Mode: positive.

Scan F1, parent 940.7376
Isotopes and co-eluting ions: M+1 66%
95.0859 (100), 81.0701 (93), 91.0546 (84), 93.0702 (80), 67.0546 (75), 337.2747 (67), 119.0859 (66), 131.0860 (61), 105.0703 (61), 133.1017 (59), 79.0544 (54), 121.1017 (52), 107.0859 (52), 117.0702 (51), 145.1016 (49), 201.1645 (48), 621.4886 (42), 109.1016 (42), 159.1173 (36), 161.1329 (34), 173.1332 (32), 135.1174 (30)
Ion formula probably C61H98NO6+. Elutes at 18.2 min. Collision energy 27.5.
Assigned peaks: 67.0546 C5H7+; 79.0544 C6H7+; 81.0701 C6H9+; 91.0546 C7H7+; 93.0702 C7H9+; 95.0859 C7H11+; 105.0703 C8H9+; 107.0859 C8H11+; 109.1016 C8H13+; 117.0702 C9H9+; 119.0859 C9H11+; 121.1017 C9H13+; 131.0860 C10H11+; 133.1017 C10H13+; 135.1174 C10H15+; 145.1016 C11H13+; 159.1173 C12H15+; 161.1329 C12H17+; 173.1332 C13H17+; 201.1645 C15H21+; 337.2747 C21H37O3+; 621.4886 C41H65O4+

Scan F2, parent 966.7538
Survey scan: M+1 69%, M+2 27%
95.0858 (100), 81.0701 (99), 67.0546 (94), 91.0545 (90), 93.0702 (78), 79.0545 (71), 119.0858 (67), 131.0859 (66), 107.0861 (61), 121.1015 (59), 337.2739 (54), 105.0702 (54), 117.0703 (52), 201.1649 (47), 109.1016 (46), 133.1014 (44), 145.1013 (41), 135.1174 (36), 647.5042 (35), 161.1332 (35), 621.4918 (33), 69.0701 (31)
Likely formula C63H96O6 ([M+NH4]+, ion C63H100NO6+). Likely class: Glycerolipids. Elutes at 18.7 min. Collision energy 27.5.
Assigned peaks: 67.0546 C5H7+; 69.0701 C5H9+; 79.0545 C6H7+; 81.0701 C6H9+; 91.0545 C7H7+; 93.0702 C7H9+; 95.0858 C7H11+; 105.0702 C8H9+; 107.0861 C8H11+; 109.1016 C8H13+; 117.0703 C9H9+; 119.0858 C9H11+; 121.1015 C9H13+; 131.0859 C10H11+; 133.1014 C10H13+; 135.1174 C10H15+; 145.1013 C11H13+; 161.1332 C12H17+; 201.1649 C15H21+; 337.2739 C21H37O3+; 621.4918 C41H65O4+; 647.5042 C43H67O4+

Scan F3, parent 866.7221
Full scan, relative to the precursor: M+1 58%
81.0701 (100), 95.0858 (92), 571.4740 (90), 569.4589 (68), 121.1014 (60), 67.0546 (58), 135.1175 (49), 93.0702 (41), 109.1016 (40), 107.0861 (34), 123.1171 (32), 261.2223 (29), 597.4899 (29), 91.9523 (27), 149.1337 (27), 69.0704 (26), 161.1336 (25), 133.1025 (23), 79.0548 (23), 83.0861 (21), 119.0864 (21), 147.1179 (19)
triacylglycerol; TG 52:7; C55H92O6; [M+NH4]+. Elutes at 18.6 min. Collision energy 27.5.
Assigned peaks: 67.0546 C5H7+; 69.0704 C5H9+; 79.0548 C6H7+; 81.0701 C6H9+; 83.0861 C6H11+; 93.0702 C7H9+; 95.0858 C7H11+; 107.0861 C8H11+; 109.1016 C8H13+; 119.0864 C9H11+; 121.1014 C9H13+; 123.1171 C9H15+; 133.1025 C10H13+; 135.1175 C10H15+; 147.1179 C11H15+; 149.1337 C11H17+; 161.1336 C12H17+; 261.2223 C18H29O+; 569.4589 C37H61O4+; 571.4740 C37H63O4+; 597.4899 C39H65O4+

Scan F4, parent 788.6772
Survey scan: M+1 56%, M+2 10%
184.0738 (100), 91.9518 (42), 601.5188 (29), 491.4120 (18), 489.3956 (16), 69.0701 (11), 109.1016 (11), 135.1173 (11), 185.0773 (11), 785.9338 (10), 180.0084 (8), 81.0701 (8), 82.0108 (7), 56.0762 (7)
triacylglycerol; TG 46:4; C49H86O6; [M+NH4]+. Elutes at 18.4 min. Collision energy 27.5.
Assigned peaks: 69.0701 C5H9+; 81.0701 C6H9+; 109.1016 C8H13+; 135.1173 C10H15+; 489.3956 C31H53O4+; 491.4120 C31H55O4+; 601.5188 C39H69O4+

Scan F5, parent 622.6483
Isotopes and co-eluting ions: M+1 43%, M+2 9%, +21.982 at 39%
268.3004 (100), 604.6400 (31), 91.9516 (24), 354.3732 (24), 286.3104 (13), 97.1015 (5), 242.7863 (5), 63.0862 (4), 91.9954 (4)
Likely formula C41H83NO2 ([M+H]+, ion C41H84NO2+). Likely class: Fatty Acyls. Elutes at 18.4 min. Collision energy 27.5.
Assigned peaks: 97.1015 C7H13+; 268.3004 C18H38N+; 286.3104 C18H40NO+; 354.3732 C23H48NO+; 604.6400 C41H82NO+ (H2O lost)
Possible structures for C41H83NO2 [M+H]+ (probability): 0.19 CCCCCCCCCCCCCCCCCCCCCCC(=O)NC(C)C(O)CCCCCCCCCCCCCCC (in silico); 0.81 not listed

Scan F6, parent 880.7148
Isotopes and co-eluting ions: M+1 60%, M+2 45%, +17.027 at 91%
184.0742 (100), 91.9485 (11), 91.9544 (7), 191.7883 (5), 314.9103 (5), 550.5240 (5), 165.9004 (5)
Level 3: PC O-44:4 | C52H98NO7P | [M+H]+. Elutes at 18.3 min. Collision energy 27.5.
Assigned peaks: 184.0742 C5H15NO4P+; 550.5240 C35H68NO3+

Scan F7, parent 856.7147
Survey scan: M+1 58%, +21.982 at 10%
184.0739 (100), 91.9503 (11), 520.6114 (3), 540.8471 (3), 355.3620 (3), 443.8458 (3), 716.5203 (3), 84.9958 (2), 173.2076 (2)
ether phosphatidylcholine; PC O-42:2; C50H98NO7P; [M+H]+. Elutes at 18.1 min. Collision energy 27.5.
Assigned peaks: 184.0739 C5H15NO4P+

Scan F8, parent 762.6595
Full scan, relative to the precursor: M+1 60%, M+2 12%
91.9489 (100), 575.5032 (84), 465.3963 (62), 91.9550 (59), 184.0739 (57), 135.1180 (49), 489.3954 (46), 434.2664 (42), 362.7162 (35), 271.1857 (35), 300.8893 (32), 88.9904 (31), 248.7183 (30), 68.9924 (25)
triacylglycerol; TG 44:3; C47H84O6; [M+NH4]+. Sum composition; the individual chains are not resolved. Elutes at 18.4 min. Collision energy 27.5.
Assigned peaks: 135.1180 C10H15+; 465.3963 C29H53O4+; 489.3954 C31H53O4+; 575.5032 C37H67O4+

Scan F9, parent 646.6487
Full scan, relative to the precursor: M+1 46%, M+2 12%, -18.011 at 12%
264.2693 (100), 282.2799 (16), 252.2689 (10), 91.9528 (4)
Cer 18:1;O2/25:0, C43H85NO3, [M+H-H2O]+; ceramide by its class-specific fragments. Elutes at 18.5 min. Collision energy 27.5.
Assigned peaks: 252.2689 C17H34N+; 264.2693 C18H34N+; 282.2799 C18H36NO+

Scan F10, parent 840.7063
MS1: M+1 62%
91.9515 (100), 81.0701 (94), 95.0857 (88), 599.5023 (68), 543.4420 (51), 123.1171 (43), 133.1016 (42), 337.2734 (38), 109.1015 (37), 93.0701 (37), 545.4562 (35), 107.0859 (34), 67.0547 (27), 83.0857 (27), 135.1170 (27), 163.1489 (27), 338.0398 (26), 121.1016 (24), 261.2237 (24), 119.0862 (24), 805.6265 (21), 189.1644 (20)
[M+NH4]+ of TG 50:6, C53H90O6 (rule-based lipid annotation). Elutes at 18.6 min. Collision energy 27.5.
Assigned peaks: 67.0547 C5H7+; 81.0701 C6H9+; 83.0857 C6H11+; 93.0701 C7H9+; 95.0857 C7H11+; 107.0859 C8H11+; 109.1015 C8H13+; 119.0862 C9H11+; 121.1016 C9H13+; 123.1171 C9H15+; 133.1016 C10H13+; 135.1170 C10H15+; 163.1489 C12H19+; 189.1644 C14H21+; 261.2237 C18H29O+; 337.2734 C21H37O3+; 543.4420 C35H59O4+; 545.4562 C35H61O4+; 599.5023 C39H67O4+

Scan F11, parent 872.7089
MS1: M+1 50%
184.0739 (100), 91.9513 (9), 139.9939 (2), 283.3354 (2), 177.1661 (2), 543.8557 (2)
Lipid: PC 42:1 (C50H98NO8P, [M+H]+). Sum composition; the individual chains are not resolved. Elutes at 18.3 min. Collision energy 27.5.
Assigned peaks: 184.0739 C5H15NO4P+

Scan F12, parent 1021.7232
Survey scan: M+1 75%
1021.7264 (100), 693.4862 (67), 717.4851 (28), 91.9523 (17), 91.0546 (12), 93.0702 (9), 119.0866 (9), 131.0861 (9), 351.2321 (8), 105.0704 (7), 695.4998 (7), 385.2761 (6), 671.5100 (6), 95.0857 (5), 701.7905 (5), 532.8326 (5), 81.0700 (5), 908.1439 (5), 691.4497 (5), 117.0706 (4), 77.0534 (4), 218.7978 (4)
Ion formula probably C67H98NaO6+. Elutes at 18.6 min. Collision energy 27.5.
Assigned peaks: 81.0700 C6H9+; 91.0546 C7H7+; 93.0702 C7H9+; 95.0857 C7H11+; 105.0704 C8H9+; 117.0706 C9H9+; 119.0866 C9H11+; 131.0861 C10H11+; 385.2761 C25H37O3+; 671.5100 C45H67O4+; 691.4497 C48H60NaO2+; 695.4998 C45H68NaO4+; 1021.7264 C67H98NaO6+ (precursor)

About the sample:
Organism: Mus musculus
Acquired on: Thermo Q Exactive Orbitrap
Material: blood plasma
Medium: control diet
Treatment: vehicle
Sample metadata: sample source: Plasma; chromatography: Reversed phase; Thermo Acclaim C30 (150 x 2.1mm,3um); diet: ctrl
Data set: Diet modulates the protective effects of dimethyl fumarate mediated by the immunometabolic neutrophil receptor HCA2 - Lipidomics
